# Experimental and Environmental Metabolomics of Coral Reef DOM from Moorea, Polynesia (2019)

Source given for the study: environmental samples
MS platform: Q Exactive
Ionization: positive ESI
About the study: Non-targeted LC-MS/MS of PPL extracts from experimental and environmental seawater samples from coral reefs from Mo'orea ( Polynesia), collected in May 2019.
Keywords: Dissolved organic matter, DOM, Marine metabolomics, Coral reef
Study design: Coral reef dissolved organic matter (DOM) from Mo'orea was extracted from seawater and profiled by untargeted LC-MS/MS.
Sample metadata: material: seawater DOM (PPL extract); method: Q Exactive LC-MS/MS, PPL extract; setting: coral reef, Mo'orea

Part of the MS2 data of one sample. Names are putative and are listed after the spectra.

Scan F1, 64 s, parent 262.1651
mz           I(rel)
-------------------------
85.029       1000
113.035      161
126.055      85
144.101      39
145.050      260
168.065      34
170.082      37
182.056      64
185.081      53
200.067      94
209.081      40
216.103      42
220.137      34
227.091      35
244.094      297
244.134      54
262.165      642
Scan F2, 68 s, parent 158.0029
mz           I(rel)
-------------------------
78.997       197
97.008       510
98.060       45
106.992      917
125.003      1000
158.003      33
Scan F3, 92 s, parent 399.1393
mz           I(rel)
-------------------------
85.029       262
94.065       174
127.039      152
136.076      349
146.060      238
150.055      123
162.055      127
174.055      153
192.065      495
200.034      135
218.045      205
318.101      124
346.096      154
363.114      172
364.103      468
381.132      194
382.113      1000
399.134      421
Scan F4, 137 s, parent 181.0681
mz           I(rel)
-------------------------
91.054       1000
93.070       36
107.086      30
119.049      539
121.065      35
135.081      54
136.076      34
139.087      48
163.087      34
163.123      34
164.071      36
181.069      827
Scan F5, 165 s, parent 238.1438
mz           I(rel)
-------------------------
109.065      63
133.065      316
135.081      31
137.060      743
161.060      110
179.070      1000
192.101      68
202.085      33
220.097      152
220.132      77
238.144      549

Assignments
F1 (262.1651): Fragments are those of a acylcarnitine. Mass fits CAR 5:0;O, C12H23NO5, as [M+H]+. The places of the oxygens and of any double bond are not determined.
Fragment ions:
  85.029 = C4H5O2+
  126.055 = C6H8NO2+
  145.050 = C6H9O4+
  185.081 = C9H13O4+ (loss of C3H11NO)
  262.165 = C12H24NO5+ precursor
F2 (158.0029): Unknown.
F3 (399.1393): Likely formula C17H22N2O9 ([M+H]+, ion C17H23N2O9+). Class: Organooxygen compounds.
Fragment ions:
  85.029 = C4H5O2+
  94.065 = C6H8N+
  127.039 = C6H7O3+
  136.076 = C8H10NO+
  146.060 = C9H8NO+
  150.055 = C8H8NO2+
  162.055 = C9H8NO2+
  174.055 = C10H8NO2+
  192.065 = C10H10NO3+
  200.034 = C11H6NO3+
  218.045 = C11H8NO4+
  364.103 = C17H18NO8+ (loss of H2O + NH3)
  382.113 = C17H20NO9+ (loss of NH3)
F4 (181.0681): Likely formula C10H13OS ([M]+, ion C10H13OS+).
Fragment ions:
  91.054 = C7H7+ (loss of C3H6OS)
  119.049 = C8H7O+ (loss of C2H6S)
  135.081 = C9H11O+ (loss of CH2S)
  181.069 = C10H13OS+ precursor
Possible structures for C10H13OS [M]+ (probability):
  0.42 dimethyl(phenacyl)sulfanium, C[S+](C)CC(=O)c1ccccc1
  0.58 not listed
F5 (238.1438): Composition C13H20NO3+; not identified further. Class: Carboxylic acids and derivatives.
Fragment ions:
  109.065 = C7H9O+
  133.065 = C9H9O+
  137.060 = C8H9O2+
  161.060 = C10H9O2+ (loss of C3H11NO)
  179.070 = C10H11O3+ (loss of C3H9N)
  192.101 = C11H14NO2+ (loss of C2H6O)
  238.144 = C13H20NO3+ precursor
